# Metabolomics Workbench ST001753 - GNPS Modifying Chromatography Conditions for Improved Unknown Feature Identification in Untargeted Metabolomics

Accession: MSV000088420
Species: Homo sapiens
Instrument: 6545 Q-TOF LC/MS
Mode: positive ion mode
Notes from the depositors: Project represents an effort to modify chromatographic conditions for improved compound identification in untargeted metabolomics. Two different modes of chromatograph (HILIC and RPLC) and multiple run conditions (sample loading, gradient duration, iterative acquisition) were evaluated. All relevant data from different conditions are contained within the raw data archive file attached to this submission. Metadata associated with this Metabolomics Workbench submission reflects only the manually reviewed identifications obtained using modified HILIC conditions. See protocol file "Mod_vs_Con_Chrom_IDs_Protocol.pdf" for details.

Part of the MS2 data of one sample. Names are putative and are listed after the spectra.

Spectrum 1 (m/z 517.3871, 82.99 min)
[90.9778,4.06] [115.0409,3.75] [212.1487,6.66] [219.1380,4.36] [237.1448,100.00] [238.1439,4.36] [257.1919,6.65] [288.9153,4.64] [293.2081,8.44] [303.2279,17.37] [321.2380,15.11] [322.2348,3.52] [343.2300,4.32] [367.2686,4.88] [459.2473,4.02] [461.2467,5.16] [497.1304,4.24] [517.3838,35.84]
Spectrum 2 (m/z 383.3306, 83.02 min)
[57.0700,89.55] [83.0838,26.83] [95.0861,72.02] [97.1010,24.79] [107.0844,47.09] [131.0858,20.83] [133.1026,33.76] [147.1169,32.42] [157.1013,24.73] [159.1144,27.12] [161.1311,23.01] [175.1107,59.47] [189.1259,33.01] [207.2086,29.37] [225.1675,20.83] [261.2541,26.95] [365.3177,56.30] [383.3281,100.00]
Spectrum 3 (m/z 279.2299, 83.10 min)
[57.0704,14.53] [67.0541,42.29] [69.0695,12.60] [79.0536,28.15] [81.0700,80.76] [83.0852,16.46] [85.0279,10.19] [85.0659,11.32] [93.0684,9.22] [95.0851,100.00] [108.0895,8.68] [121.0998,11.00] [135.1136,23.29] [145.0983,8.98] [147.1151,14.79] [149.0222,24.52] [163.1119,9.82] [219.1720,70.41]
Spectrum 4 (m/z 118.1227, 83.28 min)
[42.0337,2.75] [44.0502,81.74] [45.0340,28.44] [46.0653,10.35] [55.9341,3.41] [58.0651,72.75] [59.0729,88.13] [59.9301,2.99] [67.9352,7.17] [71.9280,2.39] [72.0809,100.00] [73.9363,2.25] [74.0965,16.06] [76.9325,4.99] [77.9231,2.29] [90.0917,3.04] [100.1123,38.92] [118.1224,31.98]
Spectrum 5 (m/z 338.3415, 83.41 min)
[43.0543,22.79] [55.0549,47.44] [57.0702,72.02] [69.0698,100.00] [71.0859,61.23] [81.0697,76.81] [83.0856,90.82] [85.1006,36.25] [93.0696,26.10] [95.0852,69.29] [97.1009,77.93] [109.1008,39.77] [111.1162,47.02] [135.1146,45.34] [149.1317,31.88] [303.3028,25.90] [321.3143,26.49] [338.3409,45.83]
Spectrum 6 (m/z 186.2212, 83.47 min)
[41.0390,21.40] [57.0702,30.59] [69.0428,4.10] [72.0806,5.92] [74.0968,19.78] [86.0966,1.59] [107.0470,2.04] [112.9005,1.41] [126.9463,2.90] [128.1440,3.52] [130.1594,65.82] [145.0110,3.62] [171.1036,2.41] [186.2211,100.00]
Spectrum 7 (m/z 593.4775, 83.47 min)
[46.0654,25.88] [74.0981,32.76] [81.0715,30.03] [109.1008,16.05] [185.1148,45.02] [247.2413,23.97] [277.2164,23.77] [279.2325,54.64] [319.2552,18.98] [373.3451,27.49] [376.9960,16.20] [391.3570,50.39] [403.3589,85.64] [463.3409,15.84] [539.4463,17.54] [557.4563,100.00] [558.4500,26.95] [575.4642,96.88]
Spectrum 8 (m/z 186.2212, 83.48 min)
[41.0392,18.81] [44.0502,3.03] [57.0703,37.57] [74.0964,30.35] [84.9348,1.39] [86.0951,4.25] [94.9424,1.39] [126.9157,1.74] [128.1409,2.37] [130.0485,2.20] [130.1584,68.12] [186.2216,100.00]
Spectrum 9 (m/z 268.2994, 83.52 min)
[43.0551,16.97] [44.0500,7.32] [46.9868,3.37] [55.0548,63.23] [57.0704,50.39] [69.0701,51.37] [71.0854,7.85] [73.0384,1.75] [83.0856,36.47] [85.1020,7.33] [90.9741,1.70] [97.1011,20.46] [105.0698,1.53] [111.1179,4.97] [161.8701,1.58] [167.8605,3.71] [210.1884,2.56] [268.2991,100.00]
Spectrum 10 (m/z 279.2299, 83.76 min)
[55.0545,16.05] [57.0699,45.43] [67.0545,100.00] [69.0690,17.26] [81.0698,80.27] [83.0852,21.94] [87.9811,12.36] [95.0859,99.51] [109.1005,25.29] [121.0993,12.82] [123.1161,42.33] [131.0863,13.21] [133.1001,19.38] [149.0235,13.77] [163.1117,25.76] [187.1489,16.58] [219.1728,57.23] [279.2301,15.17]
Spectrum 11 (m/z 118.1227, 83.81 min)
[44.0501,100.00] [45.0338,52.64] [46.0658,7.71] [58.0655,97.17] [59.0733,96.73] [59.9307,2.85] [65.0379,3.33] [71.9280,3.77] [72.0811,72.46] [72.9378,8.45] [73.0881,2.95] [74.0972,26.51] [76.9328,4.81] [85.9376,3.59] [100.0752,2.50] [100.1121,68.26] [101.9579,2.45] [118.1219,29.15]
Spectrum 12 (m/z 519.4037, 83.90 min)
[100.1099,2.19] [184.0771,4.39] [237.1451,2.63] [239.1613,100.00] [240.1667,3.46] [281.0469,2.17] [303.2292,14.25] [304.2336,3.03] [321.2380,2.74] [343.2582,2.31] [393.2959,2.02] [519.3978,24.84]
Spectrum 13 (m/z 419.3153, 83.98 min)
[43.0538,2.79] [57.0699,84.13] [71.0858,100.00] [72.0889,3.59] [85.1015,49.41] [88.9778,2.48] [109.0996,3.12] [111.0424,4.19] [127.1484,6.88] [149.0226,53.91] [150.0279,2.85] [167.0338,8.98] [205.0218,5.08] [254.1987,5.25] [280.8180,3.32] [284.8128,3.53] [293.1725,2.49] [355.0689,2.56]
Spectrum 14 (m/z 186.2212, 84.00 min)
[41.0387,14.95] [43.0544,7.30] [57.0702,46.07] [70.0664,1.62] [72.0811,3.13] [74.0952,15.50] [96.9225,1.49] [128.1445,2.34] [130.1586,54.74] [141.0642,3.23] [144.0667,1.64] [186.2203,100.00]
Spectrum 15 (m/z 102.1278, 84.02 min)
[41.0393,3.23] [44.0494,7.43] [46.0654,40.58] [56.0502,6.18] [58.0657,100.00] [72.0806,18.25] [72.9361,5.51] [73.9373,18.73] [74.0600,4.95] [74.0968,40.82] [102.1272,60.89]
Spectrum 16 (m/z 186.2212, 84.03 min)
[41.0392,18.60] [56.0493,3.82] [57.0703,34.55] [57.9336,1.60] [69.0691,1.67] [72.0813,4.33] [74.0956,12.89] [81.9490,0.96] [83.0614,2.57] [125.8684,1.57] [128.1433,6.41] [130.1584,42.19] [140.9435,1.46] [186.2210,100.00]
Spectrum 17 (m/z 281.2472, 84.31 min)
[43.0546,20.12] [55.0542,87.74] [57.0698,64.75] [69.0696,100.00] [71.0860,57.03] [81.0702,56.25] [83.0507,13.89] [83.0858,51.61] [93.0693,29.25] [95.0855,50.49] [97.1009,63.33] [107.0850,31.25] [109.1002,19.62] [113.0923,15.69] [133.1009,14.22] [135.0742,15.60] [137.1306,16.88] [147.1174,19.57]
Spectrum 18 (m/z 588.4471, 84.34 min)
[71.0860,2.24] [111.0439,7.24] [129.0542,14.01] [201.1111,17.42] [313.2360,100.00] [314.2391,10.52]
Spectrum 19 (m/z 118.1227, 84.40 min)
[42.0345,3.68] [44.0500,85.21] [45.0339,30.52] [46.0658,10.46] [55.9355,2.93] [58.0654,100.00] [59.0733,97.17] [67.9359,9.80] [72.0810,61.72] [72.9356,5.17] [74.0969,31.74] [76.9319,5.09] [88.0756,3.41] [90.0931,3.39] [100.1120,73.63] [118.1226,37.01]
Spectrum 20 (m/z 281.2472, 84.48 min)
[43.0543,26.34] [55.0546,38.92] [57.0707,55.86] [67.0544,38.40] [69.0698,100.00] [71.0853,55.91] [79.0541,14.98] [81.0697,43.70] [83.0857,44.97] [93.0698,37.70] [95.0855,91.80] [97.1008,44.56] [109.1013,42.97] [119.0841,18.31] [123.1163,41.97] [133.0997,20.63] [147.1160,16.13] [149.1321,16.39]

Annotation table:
1 (517.3871): Not annotated.
2 (383.3306): Composition C27H43O+; not identified further.
Structure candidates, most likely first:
7-dehydrodesmosterol, CC(C)=CCCC(C)C1CCC2C3=CC=C4CC(O)CCC4(C)C3CCC21C as [M+H]+ (0.27)
zymosterone, CC(C)=CCCC(C)C1CCC2C3=C(CCC21C)C1(C)CCC(=O)CC1CC3 as [M+H]+ (0.07)
3,5-cholestadien-7-one, CC(C)CCCC(C)C1CCC2C3C(=O)C=C4C=CCCC4(C)C3CCC12C as [M+H]+ (0.07)
alfacalcidol, C=C1C(=CC=C2CCCC3(C)C2CCC3C(C)CCCC(C)C)CC(O)CC1O as [M+H-H2O]+ (0.07)
cholesta-5,7-dien-3beta,25-diol, CC(CCCC(C)(C)O)C1CCC2C3=CC=C4CC(O)CCC4(C)C3CCC21C as [M+H-H2O]+ (0.03)
not listed (0.49)
Fragment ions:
m/z 57.0700 C4H9+
m/z 95.0861 C7H11+
m/z 97.1010 C7H13+
m/z 107.0844 C8H11+
m/z 131.0858 C10H11+
m/z 147.1169 C11H15+
m/z 157.1013 C12H13+
m/z 175.1107 C12H15O+
m/z 365.3177 C27H41+
m/z 383.3281 precursor
3 (279.2299): Composition C18H31O2+; not identified further.
Fragment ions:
m/z 57.0704 C4H9+
m/z 67.0541 C5H7+
m/z 69.0695 C5H9+
m/z 79.0536 C6H7+
m/z 81.0700 C6H9+
m/z 83.0852 C6H11+
m/z 85.0279 C4H5O2+
m/z 95.0851 C7H11+
m/z 163.1119 C11H15O+
4 (118.1227): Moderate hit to N,N-Diethylethanolamine, CCN(CC)CCO; C6H15NO as [M+H]+. The formula is firmer than the structure.
Fragment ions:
m/z 44.0502 C2H6N+
m/z 45.0340 C2H5O+
m/z 46.0653 C2H8N+
m/z 58.0651 C3H8N+
m/z 72.0809 C4H10N+
m/z 74.0965 C4H12N+
m/z 100.1123 C6H14N+
m/z 118.1224 precursor
5 (338.3415): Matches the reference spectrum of FA 22:1 amide: C22H43NO, ion [M+H]+.
Fragment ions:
m/z 55.0549 C4H7+
m/z 57.0702 C4H9+
m/z 69.0698 C5H9+
m/z 71.0859 C5H11+
m/z 81.0697 C6H9+
m/z 83.0856 C6H11+
m/z 85.1006 C6H13+
m/z 93.0696 C7H9+
m/z 95.0852 C7H11+
m/z 97.1009 C7H13+
m/z 109.1008 C8H13+
m/z 111.1162 C8H15+
m/z 149.1317 C11H17+
m/z 303.3028 C22H39+
m/z 321.3143 C22H41O+
m/z 338.3409 precursor
6 (186.2212): Composition C12H28N+; not identified further. Likely class: Organonitrogen compounds.
Fragment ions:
m/z 41.0390 C3H5+
m/z 57.0702 C4H9+
m/z 72.0806 C4H10N+
m/z 74.0968 C4H12N+
m/z 128.1440 C8H18N+
m/z 130.1594 C8H20N+
m/z 186.2211 precursor
7 (593.4775): Composition C36H65O6+; not identified further.
Fragment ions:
m/z 109.1008 C8H13+
m/z 247.2413 C18H31+
m/z 277.2164 C18H29O2+
m/z 279.2325 C18H31O2+
m/z 373.3451 C26H45O+
m/z 391.3570 C26H47O2+
m/z 463.3409 C28H47O5+
m/z 539.4463 C36H59O3+
m/z 557.4563 C36H61O4+
m/z 575.4642 C36H63O5+
8 (186.2212): Composition C12H28N+; not identified further. Likely class: Organonitrogen compounds.
Fragment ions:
m/z 41.0392 C3H5+
m/z 44.0502 C2H6N+
m/z 57.0703 C4H9+
m/z 74.0964 C4H12N+
m/z 130.1584 C8H20N+
m/z 186.2216 precursor
9 (268.2994): Composition C18H38N+; not identified further. Likely class: Harmala alkaloids.
Fragment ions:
m/z 43.0551 C3H7+
m/z 44.0500 C2H6N+
m/z 55.0548 C4H7+
m/z 57.0704 C4H9+
m/z 69.0701 C5H9+
m/z 71.0854 C5H11+
m/z 83.0856 C6H11+
m/z 85.1020 C6H13+
m/z 97.1011 C7H13+
m/z 268.2991 precursor
10 (279.2299): Composition C18H31O2+; not identified further. Likely class: Fatty Acyls.
Fragment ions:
m/z 55.0545 C4H7+
m/z 57.0699 C4H9+
m/z 67.0545 C5H7+
m/z 69.0690 C5H9+
m/z 81.0698 C6H9+
m/z 83.0852 C6H11+
m/z 95.0859 C7H11+
m/z 109.1005 C8H13+
m/z 123.1161 C9H15+
m/z 133.1001 C10H13+
m/z 163.1117 C11H15O+
m/z 219.1728 C15H23O+
m/z 279.2301 precursor
11 (118.1227): Level 3: C6H15NO | [M+H]+ | N,N-Diethylethanolamine or isomer | CCN(CC)CCO. Belongs to Organic nitrogen compounds > Organonitrogen compounds.
Fragment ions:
m/z 44.0501 C2H6N+
m/z 45.0338 C2H5O+
m/z 46.0658 C2H8N+
m/z 58.0655 C3H8N+
m/z 72.0811 C4H10N+
m/z 74.0972 C4H12N+
m/z 100.1121 C6H14N+
m/z 118.1219 precursor
12 (519.4037): Unknown.
13 (419.3153): Bis(3,5,5-trimethylhexyl) phthalate, C26H42O4, [M+H]+, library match (level 2). SMILES CC(CCOC(=O)c1ccccc1C(=O)OCCC(C)CC(C)(C)C)CC(C)(C)C Alternative with the same formula: Diisononyl phthalate (CC(C)CCCCCCOC(=O)c1ccccc1C(=O)OCCCCCCC(C)C).
Fragment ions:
m/z 43.0538 C3H7+
m/z 57.0699 C4H9+
m/z 71.0858 C5H11+
m/z 85.1015 C6H13+
m/z 127.1484 C9H19+
m/z 149.0226 C8H5O3+
m/z 167.0338 C8H7O4+
14 (186.2212): Composition C12H28N+; not identified further. Likely class: Organonitrogen compounds.
Fragment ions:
m/z 41.0387 C3H5+
m/z 43.0544 C3H7+
m/z 57.0702 C4H9+
m/z 72.0811 C4H10N+
m/z 130.1586 C8H20N+
m/z 186.2203 precursor
15 (102.1278): Composition C6H16N+; not identified further. Likely class: Organonitrogen compounds.
Fragment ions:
m/z 44.0494 C2H6N+
m/z 46.0654 C2H8N+
m/z 58.0657 C3H8N+
m/z 72.0806 C4H10N+
m/z 74.0968 C4H12N+
m/z 102.1272 precursor
16 (186.2212): Composition C12H28N+; not identified further.
Fragment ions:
m/z 41.0392 C3H5+
m/z 57.0703 C4H9+
m/z 72.0813 C4H10N+
m/z 74.0956 C4H12N+
m/z 128.1433 C8H18N+
m/z 130.1584 C8H20N+
m/z 186.2210 precursor
17 (281.2472): Composition C18H33O2+; not identified further.
Fragment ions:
m/z 43.0546 C3H7+
m/z 55.0542 C4H7+
m/z 57.0698 C4H9+
m/z 69.0696 C5H9+
m/z 71.0860 C5H11+
m/z 81.0702 C6H9+
m/z 83.0858 C6H11+
m/z 93.0693 C7H9+
m/z 95.0855 C7H11+
m/z 97.1009 C7H13+
m/z 107.0850 C8H11+
m/z 109.1002 C8H13+
m/z 133.1009 C10H13+
m/z 147.1174 C11H15+
18 (588.4471): Likely formula C32H58O8 ([M+NH4]+, ion C32H62NO8+).
Fragment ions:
m/z 111.0439 C6H7O2+
m/z 129.0542 C6H9O3+
m/z 201.1111 C10H17O4+
m/z 313.2360 C18H33O4+
19 (118.1227): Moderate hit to N,N-Diethylethanolamine, CCN(CC)CCO; C6H15NO as [M+H]+. The formula is firmer than the structure.
Fragment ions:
m/z 44.0500 C2H6N+
m/z 45.0339 C2H5O+
m/z 46.0658 C2H8N+
m/z 58.0654 C3H8N+
m/z 72.0810 C4H10N+
m/z 74.0969 C4H12N+
m/z 100.1120 C6H14N+
m/z 118.1226 precursor
20 (281.2472): Composition C18H33O2+; not identified further. Likely class: Fatty Acyls.
Fragment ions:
m/z 43.0543 C3H7+
m/z 55.0546 C4H7+
m/z 57.0707 C4H9+
m/z 67.0544 C5H7+
m/z 69.0698 C5H9+
m/z 71.0853 C5H11+
m/z 79.0541 C6H7+
m/z 81.0697 C6H9+
m/z 83.0857 C6H11+
m/z 93.0698 C7H9+
m/z 95.0855 C7H11+
m/z 97.1008 C7H13+
m/z 109.1013 C8H13+
m/z 123.1163 C9H15+
m/z 147.1160 C11H15+
m/z 149.1321 C11H17+
